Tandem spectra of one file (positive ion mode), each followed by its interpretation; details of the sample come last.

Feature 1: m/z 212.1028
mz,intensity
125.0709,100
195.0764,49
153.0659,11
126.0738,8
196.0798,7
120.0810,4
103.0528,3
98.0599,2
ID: Ion C9H14N3O3+, likely [M+H]+ of C9H13N3O3; structure open. It comes off at 1.9 min.
Fragment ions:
- 195.0764 C9H11N2O3+ loss of NH3
- 153.0659 C7H9N2O2+ loss of C2H5NO
- 125.0709 C6H9N2O+ loss of C3H5NO2
- 120.0810 C8H10N+ loss of CH4N2O3
Possible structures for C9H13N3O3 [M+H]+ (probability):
- NC(=O)CC1NC(=O)C2CCCN2C1=O (in silico) (6%)
- 2-amino-3-(4,6-dimethyl-2-oxopyrimidin-1-yl)propanoic acid, Cc1cc(C)n(CC(N)C(=O)O)c(=O)n1 (4%)
- none of these (90%)

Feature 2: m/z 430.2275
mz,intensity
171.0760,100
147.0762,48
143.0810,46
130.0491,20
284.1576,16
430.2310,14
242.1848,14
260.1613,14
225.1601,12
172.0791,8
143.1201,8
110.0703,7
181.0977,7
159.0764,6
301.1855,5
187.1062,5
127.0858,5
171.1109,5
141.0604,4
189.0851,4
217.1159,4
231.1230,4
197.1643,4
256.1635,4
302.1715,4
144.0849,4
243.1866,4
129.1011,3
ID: Ion C18H32N5O7+, likely [M+H]+ of C18H31N5O7; structure open. It comes off at 2.5 min.
Fragment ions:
- 430.2310 C18H32N5O7+ precursor
- 301.1855 C13H25N4O4+ loss of C5H7NO3
- 242.1848 C12H24N3O2+ loss of C6H8N2O5
- 225.1601 C12H21N2O2+
- 187.1062 C8H15N2O3+
- 171.0760 C7H11N2O3+
- 159.0764 C6H11N2O3+
- 147.0762 C5H11N2O3+
- 143.0810 C6H11N2O2+
- 130.0491 C5H8NO3+
- 127.0858 C6H11N2O+
- 110.0703 C5H8N3+

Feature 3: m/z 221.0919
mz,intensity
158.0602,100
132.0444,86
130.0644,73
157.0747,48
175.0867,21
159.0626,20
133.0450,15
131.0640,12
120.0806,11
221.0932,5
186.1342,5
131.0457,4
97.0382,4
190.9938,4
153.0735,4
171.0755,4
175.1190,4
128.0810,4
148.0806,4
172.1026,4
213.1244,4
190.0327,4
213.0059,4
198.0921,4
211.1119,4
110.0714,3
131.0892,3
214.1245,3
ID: Ion C11H13N2O3+, likely [M+H]+ of C11H12N2O3; structure open. It comes off at 3.1 min.
Fragment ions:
- 221.0932 C11H13N2O3+ precursor
- 175.0867 C10H11N2O+ loss of CH2O2
- 171.0755 C7H11N2O3+ loss of C4H2
- 158.0602 C10H8NO+ loss of CH5NO2
- 157.0747 C10H9N2+ loss of CH2O2 + H2O
- 132.0444 C8H6NO+ loss of C3H7NO2
- 131.0457 C4H7N2O3+ loss of C7H6
- 130.0644 C9H8N+ loss of C2H5NO3
- 120.0806 C8H10N+ loss of C3H3NO3
Possible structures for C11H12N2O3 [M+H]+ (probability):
- Oxindolylalanine, NC(CC1C(=O)Nc2ccccc21)C(=O)O (21%)
- 2-amino-3-(3-hydroxyindol-3-yl)propanoic acid, NC(CC1(O)C=Nc2ccccc21)C(=O)O (5%)
- 2-(3-amino-2-oxo-3,4-dihydro-1H-quinolin-4-yl)acetic acid, NC1C(=O)Nc2ccccc2C1CC(=O)O (4%)
- NC1CC2(O)C(O)c3ccccc3N2C1=O (in silico) (3%)
- none of these (67%)

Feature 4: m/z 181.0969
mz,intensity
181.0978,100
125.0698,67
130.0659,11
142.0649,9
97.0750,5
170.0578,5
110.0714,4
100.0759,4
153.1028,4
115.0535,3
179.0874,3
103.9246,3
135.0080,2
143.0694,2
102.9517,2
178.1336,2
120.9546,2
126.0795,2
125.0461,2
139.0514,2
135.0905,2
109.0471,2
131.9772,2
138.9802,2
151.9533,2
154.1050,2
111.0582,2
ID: The ion is C9H13N2O2+. It comes off at 2.9 min.
Fragment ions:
- 181.0978 C9H13N2O2+ precursor
- 153.1028 C8H13N2O+ loss of CO
- 125.0698 C6H9N2O+ loss of C3H4O
- 100.0759 C5H10NO+ loss of C4H3NO
- 97.0750 C5H9N2+ loss of C4H4O2

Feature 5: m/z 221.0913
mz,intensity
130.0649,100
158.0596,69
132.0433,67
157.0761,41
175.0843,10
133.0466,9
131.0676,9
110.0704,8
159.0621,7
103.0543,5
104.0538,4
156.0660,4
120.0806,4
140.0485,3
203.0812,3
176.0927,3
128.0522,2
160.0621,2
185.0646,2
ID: Ion C11H13N2O3+, likely [M+H]+ of C11H12N2O3; structure open. It comes off at 2.0 min.
Fragment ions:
- 158.0596 C10H8NO+ loss of CH5NO2
- 157.0761 C10H9N2+ loss of CH2O2 + H2O
- 132.0433 C8H6NO+ loss of C3H7NO2
- 130.0649 C9H8N+ loss of C2H5NO3
- 103.0543 C8H7+ loss of C3H6N2O3
Possible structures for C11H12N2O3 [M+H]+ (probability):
- Oxindolylalanine, NC(CC1C(=O)Nc2ccccc21)C(=O)O (29%)
- 2-amino-3-(3-hydroxyindol-3-yl)propanoic acid, NC(CC1(O)C=Nc2ccccc21)C(=O)O (5%)
- 2-(3-amino-2-oxo-3,4-dihydro-1H-quinolin-4-yl)acetic acid, NC1C(=O)Nc2ccccc2C1CC(=O)O (4%)
- NC1CC2(O)C(O)c3ccccc3N2C1=O (in silico) (3%)
- none of these (59%)

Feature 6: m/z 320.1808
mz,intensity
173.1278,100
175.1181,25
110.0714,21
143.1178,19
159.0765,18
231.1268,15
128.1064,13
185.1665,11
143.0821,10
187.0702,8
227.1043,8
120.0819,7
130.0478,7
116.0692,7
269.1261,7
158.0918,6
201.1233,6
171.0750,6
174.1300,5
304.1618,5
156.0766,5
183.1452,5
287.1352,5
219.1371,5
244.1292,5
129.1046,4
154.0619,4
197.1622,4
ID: Ion C13H26N3O6+, likely [M+H]+ of C13H25N3O6; structure open. It comes off at 2.2 min.
Fragment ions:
- 244.1292 C10H18N3O4+ loss of C3H8O2
- 201.1233 C9H17N2O3+ loss of C4H9NO3
- 187.0702 C7H11N2O4+ loss of C6H15NO2
- 173.1278 C8H17N2O2+ loss of C5H9NO4
- 171.0750 C7H11N2O3+ loss of C6H15NO3
- 159.0765 C6H11N2O3+ loss of C7H15NO3
- 158.0918 C6H12N3O2+ loss of C7H14O4
- 156.0766 C6H10N3O2+ loss of C7H16O4
- 143.1178 C7H15N2O+ loss of C6H11NO5
- 128.1064 C7H14NO+ loss of C6H12N2O5
- 116.0692 C5H10NO2+
- 110.0714 C5H8N3+

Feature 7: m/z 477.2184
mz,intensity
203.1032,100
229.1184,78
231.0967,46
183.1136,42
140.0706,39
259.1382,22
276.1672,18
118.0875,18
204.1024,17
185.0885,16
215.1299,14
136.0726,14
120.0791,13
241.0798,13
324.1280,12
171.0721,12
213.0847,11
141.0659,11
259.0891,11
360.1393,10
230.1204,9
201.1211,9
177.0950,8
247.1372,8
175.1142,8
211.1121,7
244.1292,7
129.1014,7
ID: Ion C19H33N4O10+, likely [M+H]+ of C19H32N4O10; structure open. Likely class: Polypeptides. It comes off at 2.7 min.
Fragment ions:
- 360.1393 C14H22N3O8+ loss of C5H11NO2
- 324.1280 C12H22NO9+ loss of C7H11N3O
- 259.1382 C10H19N4O4+
- 244.1292 C10H18N3O4+
- 241.0798 C10H13N2O5+
- 231.0967 C9H15N2O5+
- 229.1184 C10H17N2O4+
- 215.1299 C14H17NO+•
- 211.1121 C15H15O+
- 204.1024 C12H14NO2+
- 203.1032 C8H15N2O4+
- 141.0659 C6H9N2O2+
- 140.0706 C7H10NO2+
- 129.1014 C6H13N2O+
Possible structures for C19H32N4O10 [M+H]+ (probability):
- CC(C)C(NC(=O)C(CCC(=O)O)NC(=O)C(CCC(=O)O)NC(=O)C(N)C(C)O)C(=O)O (in silico) (14%)
- none of these (86%)

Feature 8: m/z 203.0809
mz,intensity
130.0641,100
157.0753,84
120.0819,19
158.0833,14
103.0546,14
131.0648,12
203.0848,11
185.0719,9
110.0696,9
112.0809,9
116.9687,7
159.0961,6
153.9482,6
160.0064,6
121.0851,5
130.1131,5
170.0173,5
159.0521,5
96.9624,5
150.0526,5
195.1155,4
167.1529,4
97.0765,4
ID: The ion is C11H11N2O2+. This ion alone may not settle the call. It comes off at 2.0 min.
Fragment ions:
- 158.0833 C10H10N2+•
- 157.0753 C10H9N2+ loss of CH2O2
- 130.0641 C9H8N+ loss of C2H3NO2
- 103.0546 C8H7+ loss of C3H4N2O2

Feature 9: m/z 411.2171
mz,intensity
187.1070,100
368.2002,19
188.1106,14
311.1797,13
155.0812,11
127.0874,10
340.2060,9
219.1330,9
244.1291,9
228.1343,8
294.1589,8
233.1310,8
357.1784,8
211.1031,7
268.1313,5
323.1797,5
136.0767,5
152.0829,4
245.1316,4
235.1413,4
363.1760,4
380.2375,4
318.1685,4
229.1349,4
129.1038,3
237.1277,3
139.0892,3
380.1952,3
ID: No confident match or formula. It comes off at 2.5 min.

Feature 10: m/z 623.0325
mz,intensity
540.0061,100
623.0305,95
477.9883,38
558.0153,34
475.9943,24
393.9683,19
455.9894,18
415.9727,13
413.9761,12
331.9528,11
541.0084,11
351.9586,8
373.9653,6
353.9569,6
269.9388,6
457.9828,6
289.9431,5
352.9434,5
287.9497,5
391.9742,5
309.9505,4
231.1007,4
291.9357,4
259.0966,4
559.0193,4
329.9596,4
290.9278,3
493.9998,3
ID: No confident match or formula. It comes off at 2.9 min.

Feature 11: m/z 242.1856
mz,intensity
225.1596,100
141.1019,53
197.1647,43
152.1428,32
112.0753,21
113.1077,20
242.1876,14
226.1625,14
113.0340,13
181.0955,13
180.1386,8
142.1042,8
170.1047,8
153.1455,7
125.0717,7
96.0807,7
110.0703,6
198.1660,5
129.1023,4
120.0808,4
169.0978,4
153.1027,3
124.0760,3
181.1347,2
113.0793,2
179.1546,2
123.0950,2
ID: Ion C12H24N3O2+, likely [M+H]+ of C12H23N3O2; structure open. It comes off at 2.4 min.
Fragment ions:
- 242.1876 C12H24N3O2+ precursor
- 225.1596 C12H21N2O2+ loss of NH3
- 197.1647 C11H21N2O+ loss of CH3NO
- 180.1386 C11H18NO+ loss of CH6N2O
- 152.1428 C10H18N+ loss of C2H6N2O2
- 141.1019 C7H13N2O+ loss of C5H11NO
- 129.1023 C6H13N2O+ loss of C6H11NO
- 120.0808 C8H10N+ loss of C4H14N2O2
- 113.1077 C6H13N2+ loss of C6H11NO2
- 113.0340 C4H5N2O2+ loss of C8H19N
- 112.0753 C6H10NO+ loss of C6H14N2O
- 110.0703 C5H8N3+ loss of C7H16O2
- 96.0807 C6H10N+ loss of C6H14N2O2
Possible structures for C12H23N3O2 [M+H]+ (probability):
- 3-(4-aminobutyl)-6-(2-methylpropyl)piperazine-2,5-dione, CC(C)CC1NC(=O)C(CCCCN)NC1=O (25%)
- 3-(4-aminobutyl)-6-[(2S)-butan-2-yl]piperazine-2,5-dione, CCC(C)C1NC(=O)C(CCCCN)NC1=O (in silico) (6%)
- none of these (69%)

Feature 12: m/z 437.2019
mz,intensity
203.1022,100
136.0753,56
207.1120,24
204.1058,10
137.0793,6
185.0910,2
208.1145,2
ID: Ion C20H29N4O7+, likely [M+H]+ of C20H28N4O7; structure open. Likely class: Polypeptides. It comes off at 2.7 min.
Fragment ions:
- 207.1120 C11H15N2O2+
- 203.1022 C8H15N2O4+
- 136.0753 C8H10NO+
Possible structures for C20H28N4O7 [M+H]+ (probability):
- CC(N)C(=O)NC(Cc1ccc(O)cc1)C(=O)N1CCCC1C(=O)NC(CO)C(=O)O (in silico) (21%)
- none of these (79%)

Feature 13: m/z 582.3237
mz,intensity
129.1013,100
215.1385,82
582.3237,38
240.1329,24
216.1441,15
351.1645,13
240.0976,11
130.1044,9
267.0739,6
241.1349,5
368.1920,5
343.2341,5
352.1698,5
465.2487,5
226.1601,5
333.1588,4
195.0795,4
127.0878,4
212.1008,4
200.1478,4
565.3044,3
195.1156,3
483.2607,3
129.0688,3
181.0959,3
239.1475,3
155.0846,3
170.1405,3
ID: Ion C26H44N7O8+, likely [M+H]+ of C26H43N7O8; structure open. It comes off at 3.0 min.
Fragment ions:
- 582.3237 C26H44N7O8+ precursor
- 368.1920 C16H26N5O5+
- 351.1645 C16H23N4O5+
- 240.1329 C11H18N3O3+
- 215.1385 C10H19N2O3+
- 195.0795 C14H11O+
- 129.1013 C6H13N2O+

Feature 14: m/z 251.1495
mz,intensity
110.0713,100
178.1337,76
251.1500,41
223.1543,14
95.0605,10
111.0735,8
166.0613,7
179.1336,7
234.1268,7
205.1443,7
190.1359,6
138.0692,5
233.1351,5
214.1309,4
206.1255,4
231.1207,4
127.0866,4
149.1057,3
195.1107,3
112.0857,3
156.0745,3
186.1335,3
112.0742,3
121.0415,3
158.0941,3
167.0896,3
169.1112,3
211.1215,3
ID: The ion is C12H19N4O2+. It comes off at 2.5 min.
Fragment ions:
- 251.1500 C12H19N4O2+ precursor
- 223.1543 C11H19N4O+ loss of CO
- 205.1443 C11H17N4+ loss of CH2O2
- 178.1337 C10H16N3+ loss of C2H3NO2
- 166.0613 C7H8N3O2+ loss of C5H11N
- 110.0713 C5H8N3+ loss of C7H11NO2
- 95.0605 C5H7N2+ loss of C7H12N2O2
Possible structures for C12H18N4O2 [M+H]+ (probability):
- Cyclo(histidyl-leucyl), CC(C)CC1NC(=O)C(Cc2cnc[nH]2)NC1=O (10%)
- none of these (90%)

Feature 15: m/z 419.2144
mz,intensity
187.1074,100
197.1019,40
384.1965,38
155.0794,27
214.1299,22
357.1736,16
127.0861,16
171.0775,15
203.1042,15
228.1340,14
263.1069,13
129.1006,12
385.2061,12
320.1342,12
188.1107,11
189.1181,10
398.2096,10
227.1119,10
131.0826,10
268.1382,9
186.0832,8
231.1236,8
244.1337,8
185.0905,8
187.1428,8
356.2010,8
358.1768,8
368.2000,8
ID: Not annotated. It comes off at 2.1 min.

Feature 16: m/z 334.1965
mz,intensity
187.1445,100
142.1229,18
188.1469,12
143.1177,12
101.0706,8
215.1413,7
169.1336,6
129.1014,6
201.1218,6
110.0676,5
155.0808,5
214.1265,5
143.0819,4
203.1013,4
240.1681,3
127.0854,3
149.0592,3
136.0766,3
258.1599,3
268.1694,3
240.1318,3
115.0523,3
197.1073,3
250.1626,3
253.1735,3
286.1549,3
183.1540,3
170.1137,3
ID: Ion C14H28N3O6+, likely [M+H]+ of C14H27N3O6; structure open. It comes off at 2.2 min.
Fragment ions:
- 201.1218 C9H17N2O3+ loss of C5H11NO3
- 187.1445 C9H19N2O2+ loss of C5H9NO4
- 169.1336 C9H17N2O+ loss of C5H11NO5
- 155.0808 C7H11N2O2+ loss of C7H17NO4
- 143.1177 C7H15N2O+ loss of C7H13NO5
- 143.0819 C6H11N2O2+ loss of C8H17NO4
- 142.1229 C8H16NO+ loss of C6H12N2O5
- 129.1014 C6H13N2O+
- 101.0706 C4H9N2O+
Possible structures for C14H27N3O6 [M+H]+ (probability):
- Leu-Thr-Thr, CC(C)CC(N)C(=O)NC(C(=O)NC(C(=O)O)C(C)O)C(C)O (9%)
- Ile-Thr-Thr, CCC(C)C(N)C(=O)NC(C(=O)NC(C(=O)O)C(C)O)C(C)O (4%)
- Thr-Ile-Thr, CCC(C)C(NC(=O)C(N)C(C)O)C(=O)NC(C(=O)O)C(C)O (4%)
- none of these (83%)

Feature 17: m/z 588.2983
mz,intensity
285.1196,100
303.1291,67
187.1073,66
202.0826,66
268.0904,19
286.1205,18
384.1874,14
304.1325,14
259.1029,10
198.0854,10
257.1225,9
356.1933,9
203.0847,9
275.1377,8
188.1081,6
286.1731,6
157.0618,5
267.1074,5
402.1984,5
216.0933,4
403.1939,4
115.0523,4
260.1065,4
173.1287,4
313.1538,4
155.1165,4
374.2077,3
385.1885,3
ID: Ion C24H42N7O10+, likely [M+H]+ of C24H41N7O10; structure open. It comes off at 3.2 min.
Fragment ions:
- 275.1377 C15H19N2O3+
- 187.1073 C8H15N2O3+

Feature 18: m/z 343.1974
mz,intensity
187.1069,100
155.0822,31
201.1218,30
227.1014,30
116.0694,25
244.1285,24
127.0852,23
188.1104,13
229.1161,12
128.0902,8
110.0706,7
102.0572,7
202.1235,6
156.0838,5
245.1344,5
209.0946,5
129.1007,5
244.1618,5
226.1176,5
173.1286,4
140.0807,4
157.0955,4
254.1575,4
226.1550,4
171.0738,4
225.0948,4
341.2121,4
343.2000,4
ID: Ion C15H27N4O5+, likely [M+H]+ of C15H26N4O5; structure open. Likely class: Polypeptides. It comes off at 2.1 min.
Fragment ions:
- 343.2000 C15H27N4O5+ precursor
- 244.1285 C10H18N3O4+ loss of C5H9NO
- 229.1161 C10H17N2O4+ loss of C5H10N2O
- 227.1014 C10H15N2O4+ loss of C5H12N2O
- 226.1176 C10H16N3O3+ loss of C5H11NO2
- 201.1218 C9H17N2O3+ loss of C6H10N2O2
- 187.1069 C8H15N2O3+ loss of C7H12N2O2
- 173.1286 C8H17N2O2+ loss of C7H10N2O3
- 140.0807 C6H10N3O+
- 127.0852 C6H11N2O+
- 116.0694 C5H10NO2+
- 110.0706 C5H8N3+
Possible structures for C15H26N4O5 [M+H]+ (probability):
- CC(NC(=O)C1CCCN1C(=O)CNC(=O)C(N)C(C)C)C(=O)O (in silico) (12%)
- none of these (88%)

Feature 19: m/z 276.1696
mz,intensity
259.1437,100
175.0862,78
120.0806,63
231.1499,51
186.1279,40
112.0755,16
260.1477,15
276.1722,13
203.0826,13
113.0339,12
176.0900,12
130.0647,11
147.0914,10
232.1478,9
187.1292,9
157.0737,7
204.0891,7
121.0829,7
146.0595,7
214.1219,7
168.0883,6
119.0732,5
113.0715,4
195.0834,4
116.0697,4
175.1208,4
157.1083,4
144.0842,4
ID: The ion is C15H22N3O2+. It comes off at 2.7 min.
Fragment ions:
- 276.1722 C15H22N3O2+ precursor
- 259.1437 C15H19N2O2+ loss of NH3
- 231.1499 C14H19N2O+ loss of CH3NO
- 214.1219 C14H16NO+ loss of CH6N2O
- 186.1279 C13H16N+ loss of C2H6N2O2
- 175.0862 C10H11N2O+ loss of C5H11NO
- 147.0914 C9H11N2+ loss of C6H11NO2
- 146.0595 C9H8NO+ loss of C6H14N2O
- 130.0647 C9H8N+ loss of C6H14N2O2
- 120.0806 C8H10N+ loss of C7H12N2O2
- 113.0715 C5H9N2O+ loss of C10H13NO
- 113.0339 C4H5N2O2+ loss of C11H17N
- 112.0755 C6H10NO+ loss of C9H12N2O

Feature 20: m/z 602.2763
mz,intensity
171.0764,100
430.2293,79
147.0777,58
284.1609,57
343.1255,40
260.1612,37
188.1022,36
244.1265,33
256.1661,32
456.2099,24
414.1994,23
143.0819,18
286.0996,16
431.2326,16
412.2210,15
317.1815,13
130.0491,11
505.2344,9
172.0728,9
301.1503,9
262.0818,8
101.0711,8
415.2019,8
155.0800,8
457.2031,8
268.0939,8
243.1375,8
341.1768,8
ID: Ion C24H40N7O11+, likely [M+H]+ of C24H39N7O11; structure open. It comes off at 3.1 min.
Fragment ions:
- 341.1768 C10H25N6O7+
- 317.1815 C13H25N4O5+
- 301.1503 C12H21N4O5+
- 268.0939 C12H10N7O+
- 244.1265 C8H16N6O3+•
- 243.1375 C16H19O2+
- 188.1022 C7H14N3O3+
- 171.0764 C7H11N2O3+
- 147.0777 C8H9N3+•
- 143.0819 C6H11N2O2+
- 130.0491 C5H8NO3+
- 101.0711 C4H9N2O+

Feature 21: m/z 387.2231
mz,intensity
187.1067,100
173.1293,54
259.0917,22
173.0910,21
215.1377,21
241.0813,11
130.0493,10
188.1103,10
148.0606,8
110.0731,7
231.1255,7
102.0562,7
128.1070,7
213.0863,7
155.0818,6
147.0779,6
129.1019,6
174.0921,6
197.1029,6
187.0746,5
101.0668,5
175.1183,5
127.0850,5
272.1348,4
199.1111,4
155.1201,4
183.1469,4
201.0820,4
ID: Ion C17H31N4O6+, likely [M+H]+ of C17H30N4O6; structure open. It comes off at 2.2 min.
Fragment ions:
- 259.0917 C10H15N2O6+ loss of C7H16N2
- 241.0813 C10H13N2O5+ loss of C7H18N2O
- 215.1377 C10H19N2O3+ loss of C7H12N2O3
- 213.0863 C9H13N2O4+ loss of C8H18N2O2
- 199.1111 C14H15O+ loss of C3H16N4O5
- 197.1029 C8H13N4O2+ loss of C9H18O4
- 187.1067 C8H15N2O3+
- 187.0746 C12H11O2+
- 175.1183 C6H15N4O2+
- 173.0910 C7H13N2O3+
- 155.0818 C7H11N2O2+
- 148.0606 C5H10NO4+
- 130.0493 C5H8NO3+
- 129.1019 C6H13N2O+
- 128.1070 C7H14NO+
Possible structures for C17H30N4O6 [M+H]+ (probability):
- CCC(C)C(NC(=O)C(N)CO)C(=O)N1CCCC1C(=O)NC(C)C(=O)O (in silico) (8%)
- CC(C)CC(NC(=O)C(N)CO)C(=O)N1CCCC1C(=O)NC(C)C(=O)O (in silico) (7%)
- CC(NC(=O)C1CCCN1C(=O)C(NC(=O)C(N)C(C)O)C(C)C)C(=O)O (in silico) (3%)
- none of these (82%)

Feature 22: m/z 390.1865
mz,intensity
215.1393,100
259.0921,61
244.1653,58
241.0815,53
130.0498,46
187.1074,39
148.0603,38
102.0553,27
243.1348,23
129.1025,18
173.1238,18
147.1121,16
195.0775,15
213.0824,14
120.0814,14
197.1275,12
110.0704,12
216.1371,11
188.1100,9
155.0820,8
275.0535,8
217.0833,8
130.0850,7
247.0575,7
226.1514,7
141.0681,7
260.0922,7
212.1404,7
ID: Ion C16H28N3O8+, likely [M+H]+ of C16H27N3O8; structure open. It comes off at 2.2 min.
Fragment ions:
- 260.0922 C14H14NO4+ loss of C2H14N2O4
- 259.0921 C10H15N2O6+ loss of C6H13NO2
- 244.1653 C11H22N3O3+ loss of C5H6O5
- 243.1348 C14H17N3O+•
- 241.0815 C10H13N2O5+ loss of C6H15NO3
- 216.1371 C14H18NO+ loss of C2H10N2O7
- 215.1393 C10H19N2O3+ loss of C6H9NO5
- 197.1275 C10H17N2O2+ loss of C6H11NO6
- 195.0775 C12H9N3+•
- 187.1074 C8H15N2O3+
- 148.0603 C5H10NO4+
- 147.1121 C6H15N2O2+
- 130.0850 C6H12NO2+
- 130.0498 C5H8NO3+
- 129.1025 C6H13N2O+
- 120.0814 C8H10N+
- 110.0704 C5H8N3+
- 102.0553 C4H8NO2+
Possible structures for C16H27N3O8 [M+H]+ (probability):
- Leu-Glu-Glu, CC(C)CC(N)C(=O)NC(CCC(=O)O)C(=O)NC(CCC(=O)O)C(=O)O (14%)
- Ile-Glu-Glu, CCC(C)C(N)C(=O)NC(CCC(=O)O)C(=O)NC(CCC(=O)O)C(=O)O (10%)
- none of these (76%)

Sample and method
Organism or sample type: Staphylococcus aureus
Acquired on: maXis
This injection: setting: anaerobic culture; material: culture supernatant XAD16 extract; medium: BHI liquid medium; strain: JE2; method: C18 reversed phase, ESI positive, maXis Q-TOF; treatment: monoculture
Dataset: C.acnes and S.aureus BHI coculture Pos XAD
